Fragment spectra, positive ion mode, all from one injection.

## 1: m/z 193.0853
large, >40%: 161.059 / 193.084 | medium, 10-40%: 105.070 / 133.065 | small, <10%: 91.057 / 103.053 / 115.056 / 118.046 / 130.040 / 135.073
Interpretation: Ion formula C11H13O3+; adduct and structure open. Class: Phenols. Eluted at 1.9 min.
Peak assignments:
193.084 C11H13O3+ precursor
161.059 C10H9O2+ loss of CH4O
133.065 C9H9O+ loss of C2H4O2
105.070 C8H9+ loss of C3H4O3

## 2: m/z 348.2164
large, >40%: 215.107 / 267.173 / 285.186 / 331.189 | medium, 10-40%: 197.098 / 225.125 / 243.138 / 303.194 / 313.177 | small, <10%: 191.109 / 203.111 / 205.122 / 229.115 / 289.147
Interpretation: Ion formula C20H30NO4+; adduct and structure open. Eluted at 5.6 min.
Peak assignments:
331.189 C20H27O4+ loss of NH3
303.194 C19H27O3+ loss of CH3NO
285.186 C19H25O2+ loss of CH5NO2
267.173 C19H23O+ loss of CH7NO3
243.138 C16H19O2+
215.107 C14H15O2+
205.122 C13H17O2+

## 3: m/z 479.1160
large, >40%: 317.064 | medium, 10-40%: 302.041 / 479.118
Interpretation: Ion formula C22H23O12+; adduct and structure open. Eluted at 2.9 min.
Peak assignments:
479.118 C22H23O12+ precursor
317.064 C16H13O7+
302.041 C15H10O7+•

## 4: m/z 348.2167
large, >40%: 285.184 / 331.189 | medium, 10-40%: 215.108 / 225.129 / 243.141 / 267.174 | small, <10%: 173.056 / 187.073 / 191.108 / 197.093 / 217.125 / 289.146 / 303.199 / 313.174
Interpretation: Ion formula C20H30NO4+; adduct and structure open. Another ion of the same compound would help confirm this. Eluted at 5.6 min.
Peak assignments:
331.189 C20H27O4+ loss of NH3
285.184 C19H25O2+ loss of CH5NO2
267.174 C19H23O+ loss of CH7NO3

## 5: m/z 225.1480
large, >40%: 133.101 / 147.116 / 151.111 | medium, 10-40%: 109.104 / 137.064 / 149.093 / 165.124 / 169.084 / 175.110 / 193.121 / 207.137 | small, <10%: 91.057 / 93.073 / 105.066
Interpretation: Methyl jasmonate, C13H20O3, [M+H]+, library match (level 2). SMILES CCC=CCC1C(=O)CCC1CC(=O)OC. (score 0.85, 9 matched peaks). Eluted at 4.8 min.
Peak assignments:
207.137 C13H19O2+ loss of H2O
193.121 C12H17O2+ loss of CH4O
175.110 C12H15O+ loss of CH6O2
151.111 C10H15O+ (*C1CCC(=O)C1CC=CCC)
147.116 C11H15+ loss of C2H6O3
133.101 C10H13+ loss of C3H8O3

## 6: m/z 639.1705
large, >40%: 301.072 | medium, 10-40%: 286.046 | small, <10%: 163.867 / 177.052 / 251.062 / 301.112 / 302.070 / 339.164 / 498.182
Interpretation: Ion C32H31O14+, likely [M+H]+ of C32H30O14; structure open. Eluted at 3.6 min.
Ranked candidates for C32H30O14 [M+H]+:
COc1cc(C=CC(=O)OCC2OC(Oc3cc4oc(-c5ccc(O)cc5)cc(=O)c4c(O)c3OC)C(O)C(O)C2O)ccc1O 0.20
COc1cc(C=CC(=O)OCC2OC(Oc3cc(O)c4c(=O)cc(-c5ccc(O)c(OC)c5)oc4c3)C(O)C(O)C2O)ccc1O (in silico) 0.04
other 0.76
Peak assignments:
301.072 C16H13O6+
286.046 C15H10O6+•

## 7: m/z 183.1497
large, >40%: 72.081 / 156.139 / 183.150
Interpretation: Ion C10H19N2O+, likely [M+H]+ of C10H18N2O; structure open. Eluted at 3.1 min.
Peak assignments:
183.150 C10H19N2O+ precursor
156.139 C9H18NO+ loss of HCN
72.081 C4H10N+

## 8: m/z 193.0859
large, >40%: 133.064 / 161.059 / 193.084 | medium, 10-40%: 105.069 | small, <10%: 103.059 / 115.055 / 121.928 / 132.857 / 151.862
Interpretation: Ion formula C11H13O3+; adduct and structure open. Eluted at 2.0 min.
Peak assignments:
193.084 C11H13O3+ precursor
161.059 C10H9O2+ loss of CH4O
133.064 C9H9O+ loss of C2H4O2
115.055 C9H7+ loss of C2H6O3
105.069 C8H9+ loss of C3H4O3

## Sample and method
Source: Rosmarinus officinalis
Mass spectrometer: Maxis II qTOF
Run details: material: leaf; method: Maxis II qTOF; setting: plant zone 3
Study: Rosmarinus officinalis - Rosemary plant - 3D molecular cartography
Keywords: Rosmary, 3d molecular cartography
